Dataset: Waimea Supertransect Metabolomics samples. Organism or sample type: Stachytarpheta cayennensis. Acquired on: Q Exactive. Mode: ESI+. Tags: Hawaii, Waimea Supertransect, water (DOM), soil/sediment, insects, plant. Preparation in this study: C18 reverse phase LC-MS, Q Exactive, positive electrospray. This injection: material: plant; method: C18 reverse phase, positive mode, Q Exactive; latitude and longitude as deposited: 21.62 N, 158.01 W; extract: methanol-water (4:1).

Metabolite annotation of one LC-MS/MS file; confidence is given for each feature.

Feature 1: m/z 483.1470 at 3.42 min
(173.1323;4.15) <C13H17+> / (199.1482;4.58) <C15H19+> /
(217.1586;7.29) <C15H21O+> / (235.0940;14.14) <C11H16NaO4+> /
(235.1689;4.71) <C15H23O2+> / (263.0894;5.79) <C12H16NaO5+> /
(397.1465;33.59) <C17H26NaO9+> / (439.1571;100.00) <C19H28NaO10+> /
(483.1471;96.73) <C20H28NaO12+ (precursor)>
Annotation: Ion C20H28NaO12+, likely [M+Na]+ of C20H28O12; structure open.

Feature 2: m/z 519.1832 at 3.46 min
(95.0860;6.85) <C7H11+> / (109.1014;22.38) <C8H13+> /
(119.0857;21.14) <C9H11+> / (133.1011;9.09) <C10H13+> /
(135.1168;42.65) <C10H15+> / (175.1480;28.47) <C13H19+> /
(193.1586;37.11) <C13H21O+> / (211.1691;24.68) <C13H23O2+> /
(240.1118;6.68) <C14H17NaO2+•> / (270.1222;11.02) <C15H19NaO3+•> /
(271.1302;30.08) <C15H20NaO3+> / (433.1823;9.12) /
(475.1932;28.83) <C23H32NaO9+> / (519.1837;100.00) <C24H32NaO11+ (precursor)>
Annotation: Ion C24H32NaO11+, likely [M+Na]+ of C24H32O11; structure open.

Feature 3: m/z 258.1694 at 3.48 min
(81.0705;4.49) <C6H9+> / (93.0703;5.65) <C7H9+> /
(107.0862;5.12) <C8H11+> / (117.0701;31.15) <C9H9+> /
(119.0857;4.70) <C9H11+> / (135.0805;21.77) <C9H11O+> /
(145.0646;28.47) <C10H9O+> / (149.0959;11.59) <C10H13O+> /
(177.0909;49.07) <C11H13O2+> / (191.0703;10.12) /
(195.1015;100.00) <C11H15O3+> / (229.0625;5.92) /
(238.0668;4.41) / (255.0537;4.47)
Annotation: Ion C13H24NO4+, likely [M+NH4]+ of C13H20O4; structure open.

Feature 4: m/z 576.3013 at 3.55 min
(83.0496;42.14) <C5H7O+> / (85.0289;100.00) <C4H5O2+> /
(129.0547;52.25) <C6H9O3+> / (131.0855;51.42) <C10H11+> /
(145.1010;79.93) <C11H13+> / (159.1166;33.03) <C12H15+> /
(165.0909;45.61) <C10H13O2+> / (187.1479;44.04) <C14H19+> /
(197.1325;34.47) <C15H17+> / (201.1636;30.42) <C15H21+> /
(205.1586;32.30) <C14H21O+> / (215.1428;58.69) <C15H19O+> /
(233.1534;78.56) <C15H21O2+> / (251.1639;64.79) <C15H23O3+>
Annotation: Ion C27H46NO12+, likely [M+NH4]+ of C27H42O12; structure open.

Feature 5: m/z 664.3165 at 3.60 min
(85.0288;51.86) <C4H5O2+> / (95.0860;25.83) <C7H11+> /
(97.0288;24.62) <C5H5O2+> / (105.0184;31.93) <C3H5O4+> /
(107.0857;24.60) <C8H11+> / (119.0858;22.29) <C9H11+> /
(127.0390;53.42) <C6H7O3+> / (145.1008;35.35) <C11H13+> /
(159.1168;50.88) <C12H15+> / (173.1321;28.78) <C13H17+> /
(175.1479;26.32) <C13H19+> / (201.1636;100.00) <C15H21+> /
(217.1593;27.42) <C15H21O+> / (219.1743;68.85) <C15H23O+>
Annotation: Ion C30H50NO15+, likely [M+NH4]+ of C30H46O15; structure open. Likely class: Prenol lipids.

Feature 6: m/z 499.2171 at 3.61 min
(85.0289;49.76) <C4H5O2+> / (97.0288;26.81) <C5H5O2+> /
(107.0859;24.52) <C8H11+> / (119.0856;44.60) <C9H11+> /
(127.0391;37.79) <C6H7O3+> / (131.0856;30.86) <C10H11+> /
(145.1012;50.34) <C11H13+> / (159.1168;40.55) <C12H15+> /
(173.0959;33.84) <C12H13O+> / (173.1323;52.64) <C13H17+> /
(187.1480;45.34) <C14H19+> / (203.1430;22.20) <C14H19O+> /
(215.1430;55.76) <C15H19O+> / (233.1534;100.00) <C15H21O2+>
Annotation: The ion is C24H35O11+. Likely class: Prenol lipids.

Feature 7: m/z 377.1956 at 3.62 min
(85.0289;18.44) <C4H5O2+> / (105.0700;11.62) <C8H9+> /
(119.0855;11.03) <C9H11+> / (129.0704;10.15) <C10H9+> /
(131.0854;13.85) <C10H11+> / (143.0854;41.48) <C11H11+> /
(145.1012;23.74) <C11H13+> / (157.1010;67.24) <C12H13+> /
(159.1164;24.35) <C12H15+> / (171.1167;48.14) <C13H15+> /
(199.1479;100.00) <C15H19+> / (201.1638;19.42) <C15H21+> /
(217.1584;31.64) <C15H21O+> / (377.1947;22.39) <C21H29O6+ (precursor)>
Annotation: The ion is C21H29O6+.

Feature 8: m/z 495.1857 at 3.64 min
(105.0702;8.20) <C8H9+> / (131.0856;12.23) <C10H11+> /
(145.1011;22.91) <C11H13+> / (157.1011;9.77) <C12H13+> /
(159.0805;8.83) <C11H11O+> / (159.1167;9.76) <C12H15+> /
(173.0961;15.73) <C12H13O+> / (173.1323;14.09) <C13H17+> /
(187.1118;14.88) <C13H15O+> / (187.1480;25.27) <C14H19+> /
(201.1273;19.93) <C14H17O+> / (213.1272;11.21) <C15H17O+> /
(215.1429;100.00) <C15H19O+> / (231.1376;16.93) <C15H19O2+>
Annotation: Level 4: C24H30O11 | [M+H]+.

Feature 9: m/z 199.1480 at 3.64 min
(93.0704;5.58) <C7H9+> / (105.0701;11.68) <C8H9+> /
(119.0858;8.33) <C9H11+> / (129.0698;6.59) <C10H9+> /
(140.0469;8.83) / (142.0778;10.61) <C11H10+•> /
(143.0854;37.96) <C11H11+> / (156.0933;20.86) <C12H12+•> /
(157.1011;62.30) <C12H13+> / (169.1009;5.66) <C13H13+> /
(170.1089;18.66) <C13H14+•> / (171.1167;61.77) <C13H15+> /
(184.1244;9.72) <C14H16+•> / (199.1479;100.00) <C15H19+ (precursor)>
Annotation: The ion is C15H19+.

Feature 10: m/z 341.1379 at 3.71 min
(98.9760;12.07) / (103.0550;14.11) <C8H7+> /
(131.0494;48.68) <C9H7O+> / (137.0597;100.00) <C8H9O2+> /
(157.0653;16.75) <C11H9O+> / (158.9969;10.36) /
(159.0444;10.96) <C10H7O2+> / (163.0753;38.18) <C10H11O2+> /
(173.0595;25.85) <C11H9O2+> / (191.0702;61.82) <C11H11O3+> /
(217.0855;35.99) <C13H13O3+> / (263.1066;10.78) <C18H15O2+> /
(291.1038;31.47) / (323.1294;18.82)
Annotation: The ion is C20H21O5+.

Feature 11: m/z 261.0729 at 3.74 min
(81.0341;7.63) <C5H5O+> / (83.0494;3.65) <C5H7O+> /
(85.0290;11.96) <C4H5O2+> / (95.0494;2.71) <C6H7O+> /
(97.0288;20.95) <C5H5O2+> / (99.0443;8.42) <C5H7O2+> /
(111.0442;5.40) <C6H7O2+> / (115.0394;6.71) <C5H7O3+> /
(117.0547;2.61) <C5H9O3+> / (129.0547;3.62) <C6H9O3+> /
(173.0958;2.58) / (215.1063;3.71) /
(243.1026;11.47) / (261.0729;100.00) <C12H14NaO5+ (precursor)>
Annotation: The ion is C12H14NaO5+. Another ion of the same compound would help confirm this.

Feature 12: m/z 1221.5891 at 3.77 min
(83.0497;51.81) <C5H7O+> / (85.0289;100.00) <C4H5O2+> /
(95.0496;20.41) <C6H7O+> / (97.0288;58.64) <C5H5O2+> /
(111.0443;68.65) <C6H7O2+> / (115.0393;23.91) <C5H7O3+> /
(129.0548;45.21) <C6H9O3+> / (145.1011;26.68) <C11H13+> /
(187.1480;62.89) <C14H19+> / (201.1637;43.21) <C15H21+> /
(203.1428;46.83) <C14H19O+> / (225.0754;28.78) <C11H13O5+> /
(239.0914;20.67) <C12H15O5+> / (467.3150;22.97) <C30H43O4+>
Annotation: The ion is C58H93O27+. Likely class: Prenol lipids.

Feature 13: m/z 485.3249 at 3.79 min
(95.0859;37.96) <C7H11+> / (107.0859;29.15) <C8H11+> /
(119.0856;40.62) <C9H11+> / (121.1013;23.71) <C9H13+> /
(133.1012;37.13) <C10H13+> / (145.1011;65.23) <C11H13+> /
(159.1167;50.93) <C12H15+> / (173.1323;32.59) <C13H17+> /
(175.1480;26.51) <C13H19+> / (187.1481;99.02) <C14H19+> /
(199.1477;24.48) <C15H19+> / (201.1637;100.00) <C15H21+> /
(203.1430;53.61) <C14H19O+> / (219.1744;28.22) <C15H23O+>
Annotation: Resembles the [M+H]+ spectrum of ilexgeninA (CC1CCC2(C(=O)O)CCC3(C)C(=CCC4C5(C)CCC(O)C(C)(C(=O)O)C5CCC43C)C2C1(C)O, m/z 503.3367); the precursor differs by -H2O. Ion formula C30H45O5+. Suggests water lost: an anhydro form, or an in-source dehydration ion of the same compound. The scaffold is a hypothesis.

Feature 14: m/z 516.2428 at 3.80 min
(85.0289;49.66) <C4H5O2+> / (97.0288;48.29) <C5H5O2+> /
(119.0856;42.60) <C9H11+> / (127.0390;48.66) <C6H7O3+> /
(131.0855;43.02) <C10H11+> / (143.0854;44.38) <C11H11+> /
(145.1010;81.15) <C11H13+> / (157.1010;72.07) <C12H13+> /
(159.1166;74.07) <C12H15+> / (187.1481;50.29) <C14H19+> /
(199.1480;100.00) <C15H19+> / (215.1429;73.34) <C15H19O+> /
(217.1587;47.17) <C15H21O+> / (233.1534;64.36) <C15H21O2+>
Annotation: Ion C24H38NO11+, likely [M+NH4]+ of C24H34O11; structure open. Likely class: Prenol lipids.

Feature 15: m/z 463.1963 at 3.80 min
(93.0705;28.83) <C7H9+> / (97.0289;49.29) <C5H5O2+> /
(105.0700;27.91) <C8H9+> / (119.0856;80.86) <C9H11+> /
(123.0807;40.82) <C8H11O+> / (143.0340;30.25) <C6H7O4+> /
(143.0854;52.88) <C11H11+> / (145.1012;45.26) <C11H13+> /
(157.1011;73.44) <C12H13+> / (159.1168;51.66) <C12H15+> /
(171.1168;47.41) <C13H15+> / (173.1323;24.15) <C13H17+> /
(199.1482;100.00) <C15H19+> / (217.1584;48.49) <C15H21O+>
Annotation: The ion is C24H31O9+. Another ion of the same compound would help confirm this.

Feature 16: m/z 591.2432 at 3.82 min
(131.0855;7.82) <C10H11+> / (145.1010;11.48) <C11H13+> /
(147.0804;5.76) <C10H11O+> / (159.0805;6.69) <C11H11O+> /
(173.0959;7.62) <C12H13O+> / (173.1317;7.15) <C13H17+> /
(181.0494;100.00) <C9H9O4+> / (187.1113;6.75) <C13H15O+> /
(187.1480;12.32) <C14H19+> / (201.1272;39.70) <C14H17O+> /
(213.1275;6.54) <C15H17O+> / (215.1429;52.93) <C15H19O+> /
(231.1377;11.39) <C15H19O2+> / (249.1484;7.55) <C15H21O3+>
Annotation: The ion is C30H39O12+.

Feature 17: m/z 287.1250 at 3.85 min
(239.1039;18.77) <C14H16NaO2+> / (269.1144;100.00) <C15H18NaO3+> /
(287.1247;17.48) <C15H20NaO4+ (precursor)>
Annotation: Ion C15H20NaO4+, likely [M+Na]+ of C15H20O4; structure open.

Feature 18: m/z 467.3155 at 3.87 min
(85.0289;55.76) <C4H5O2+> / (95.0859;36.23) <C7H11+> /
(119.0857;51.27) <C9H11+> / (127.0390;48.46) <C6H7O3+> /
(133.1011;34.52) <C10H13+> / (145.1010;64.50) <C11H13+> /
(147.1167;38.38) <C11H15+> / (159.1166;92.82) <C12H15+> /
(173.1323;44.29) <C13H17+> / (187.1480;41.92) <C14H19+> /
(199.1479;37.62) <C15H19+> / (201.1636;100.00) <C15H21+> /
(203.1793;36.04) <C15H23+> / (219.1741;48.05) <C15H23O+>
Annotation: Precursor ion composition C30H43O4+; no structure assigned.

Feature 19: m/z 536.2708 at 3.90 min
(81.0704;9.50) <C6H9+> / (93.0703;6.24) <C7H9+> /
(95.0859;26.22) <C7H11+> / (97.0287;9.95) <C5H5O2+> /
(105.0701;11.07) <C8H9+> / (107.0858;17.98) <C8H11+> /
(109.1014;18.84) <C8H13+> / (119.0856;12.67) <C9H11+> /
(133.1011;6.72) <C10H13+> / (147.1168;17.59) <C11H15+> /
(161.1323;10.29) <C12H17+> / (175.1483;6.95) <C13H19+> /
(201.1635;8.50) <C15H21+> / (203.1792;100.00) <C15H23+>
Annotation: Ion C24H42NO12+, likely [M+NH4]+ of C24H38O12; structure open.

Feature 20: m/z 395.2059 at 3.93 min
(85.0289;8.72) <C4H5O2+> / (145.1010;13.15) <C11H13+> /
(159.1167;13.33) <C12H15+> / (161.0959;20.24) <C11H13O+> /
(173.0959;27.00) <C12H13O+> / (175.1116;6.81) <C12H15O+> /
(187.1117;21.50) <C13H15O+> / (187.1479;29.91) <C14H19+> /
(189.1271;18.09) <C13H17O+> / (197.1322;6.87) <C15H17+> /
(203.1429;22.07) <C14H19O+> / (215.1428;41.65) <C15H19O+> /
(217.1584;7.37) <C15H21O+> / (233.1533;100.00) <C15H21O2+>
Annotation: The ion is C21H31O7+.

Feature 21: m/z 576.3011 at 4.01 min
(93.0703;23.67) <C7H9+> / (95.0859;50.20) <C7H11+> /
(105.0702;29.13) <C8H9+> / (107.0858;42.29) <C8H11+> /
(109.1016;24.83) <C8H13+> / (119.0856;31.57) <C9H11+> /
(145.1010;66.36) <C11H13+> / (147.1167;27.71) <C11H15+> /
(159.1166;65.23) <C12H15+> / (161.1324;27.22) <C12H17+> /
(173.1326;21.29) <C13H17+> / (201.1636;100.00) <C15H21+> /
(203.1795;21.24) <C15H23+> / (219.1741;37.84) <C15H23O+>
Annotation: Ion C27H46NO12+, likely [M+NH4]+ of C27H42O12; structure open. Likely class: Prenol lipids.

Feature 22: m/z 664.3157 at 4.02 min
(85.0289;22.24) <C4H5O2+> / (93.0703;18.76) <C7H9+> /
(95.0860;40.55) <C7H11+> / (105.0702;23.99) <C8H9+> /
(107.0858;34.01) <C8H11+> / (119.0858;31.05) <C9H11+> /
(127.0390;19.03) <C6H7O3+> / (145.1011;56.15) <C11H13+> /
(147.1168;19.18) <C11H15+> / (159.1167;56.54) <C12H15+> /
(161.1323;26.71) <C12H17+> / (173.1324;21.18) <C13H17+> /
(201.1636;100.00) <C15H21+> / (219.1741;58.11) <C15H23O+>
Annotation: Ion C30H50NO15+, likely [M+NH4]+ of C30H46O15; structure open. Likely class: Prenol lipids.

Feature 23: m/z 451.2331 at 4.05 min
(81.0341;35.38) <C5H5O+> / (81.0704;23.60) <C6H9+> /
(85.0290;22.95) <C4H5O2+> / (95.0859;57.03) <C7H11+> /
(105.0702;35.72) <C8H9+> / (107.0858;36.74) <C8H11+> /
(109.0286;45.80) <C6H5O2+> / (109.1015;33.72) <C8H13+> /
(119.0857;38.45) <C9H11+> / (127.0390;69.34) <C6H7O3+> /
(147.1167;39.45) <C11H15+> / (201.1635;38.89) <C15H21+> /
(203.1793;100.00) <C15H23+> / (231.1741;24.65) <C16H23O+>
Annotation: The ion is C24H35O8+. Likely class: Prenol lipids.

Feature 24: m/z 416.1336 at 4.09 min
(147.0439;18.43) <C9H7O2+> / (175.0388;47.31) <C10H7O3+> /
(193.0494;74.71) <C10H9O4+> / (207.0650;100.00) <C11H11O4+> /
(219.1740;4.19)
Annotation: The ion is C21H22NO8+.

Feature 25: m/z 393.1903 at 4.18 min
(109.0651;24.13) <C7H9O+> / (119.0857;22.95) <C9H11+> /
(133.1011;24.22) <C10H13+> / (145.1011;28.71) <C11H13+> /
(147.1168;22.06) <C11H15+> / (161.0959;52.29) <C11H13O+> /
(173.0960;36.89) <C12H13O+> / (175.1116;53.66) <C12H15O+> /
(187.1480;40.43) <C14H19+> / (189.1272;48.19) <C13H17O+> /
(189.1635;22.96) <C14H21+> / (215.1428;66.70) <C15H19O+> /
(217.1585;100.00) <C15H21O+> / (233.1534;56.64) <C15H21O2+>
Annotation: Ion C21H29O7+, likely [M+H]+ of C21H28O7; structure open.

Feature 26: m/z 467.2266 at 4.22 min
(85.0290;43.41) <C4H5O2+> / (95.0860;26.88) <C7H11+> /
(97.0289;21.25) <C5H5O2+> / (105.0702;22.58) <C8H9+> /
(107.0858;29.08) <C8H11+> / (109.0287;19.15) <C6H5O2+> /
(119.0859;27.76) <C9H11+> / (127.0391;34.28) <C6H7O3+> /
(145.1011;51.07) <C11H13+> / (159.1167;59.57) <C12H15+> /
(173.1324;50.68) <C13H17+> / (201.1636;100.00) <C15H21+> /
(203.1790;20.01) <C15H23+> / (219.1741;30.76) <C15H23O+>
Annotation: The ion is C24H35O9+. Likely class: Prenol lipids.

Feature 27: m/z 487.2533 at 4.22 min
(85.0289;32.01) <C4H5O2+> / (95.0861;27.51) <C7H11+> /
(105.0186;26.34) <C3H5O4+> / (107.0857;19.20) <C8H11+> /
(109.1014;20.54) <C8H13+> / (127.0390;29.39) <C6H7O3+> /
(147.1170;19.20) <C11H15+> / (161.1323;18.09) <C12H17+> /
(165.1270;17.04) <C11H17O+> / (177.1637;93.26) <C13H21+> /
(203.1795;100.00) <C15H23+> / (221.1902;20.37) <C15H25O+> /
(239.2009;39.09) <C15H27O2+> / (419.2044;17.02)
Annotation: Ion C24H39O10+, likely [M+H]+ of C24H38O10; structure open.

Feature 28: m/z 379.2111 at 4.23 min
(85.0289;23.85) <C4H5O2+> / (95.0859;33.76) <C7H11+> /
(105.0702;22.91) <C8H9+> / (107.0858;31.49) <C8H11+> /
(109.1017;17.25) <C8H13+> / (119.0857;29.59) <C9H11+> /
(131.0856;16.35) <C10H11+> / (145.1009;58.30) <C11H13+> /
(147.1166;19.42) <C11H15+> / (159.1167;71.34) <C12H15+> /
(173.1324;49.88) <C13H17+> / (201.1636;100.00) <C15H21+> /
(203.1795;18.36) <C15H23+> / (219.1743;21.95) <C15H23O+>
Annotation: The ion is C21H31O6+. Likely class: Prenol lipids.

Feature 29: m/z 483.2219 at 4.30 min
(95.0859;18.71) <C7H11+> / (105.0702;11.54) <C8H9+> /
(119.0857;9.53) <C9H11+> / (127.0391;9.17) <C6H7O3+> /
(133.1013;10.86) <C10H13+> / (143.0855;9.64) <C11H11+> /
(157.1010;12.90) <C12H13+> / (159.1169;14.36) <C12H15+> /
(189.1637;15.14) <C14H21+> / (199.1481;26.76) <C15H19+> /
(203.1430;15.14) <C14H19O+> / (217.1585;94.43) <C15H21O+> /
(235.1690;100.00) <C15H23O2+> / (437.3046;12.73)
Annotation: The ion is C24H35O10+.

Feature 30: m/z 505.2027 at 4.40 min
(85.0290;7.42) <C4H5O2+> / (95.0859;4.68) <C7H11+> /
(127.0393;6.90) <C6H7O3+> / (145.0496;4.85) <C6H9O4+> /
(203.1796;9.77) <C15H23+> / (204.1824;12.96) /
(221.1896;5.54) <C15H25O+> / (222.1939;6.76) /
(243.0478;4.23) <C8H12NaO7+> / (287.0369;7.43) <C9H12NaO9+> /
(419.2028;6.84) / (461.2144;30.79) <C23H34NaO8+> /
(487.1953;9.33) <C24H32NaO9+> / (505.2041;100.00) <C24H34NaO10+ (precursor)>
Annotation: Ion C24H34NaO10+, likely [M+Na]+ of C24H34O10; structure open.
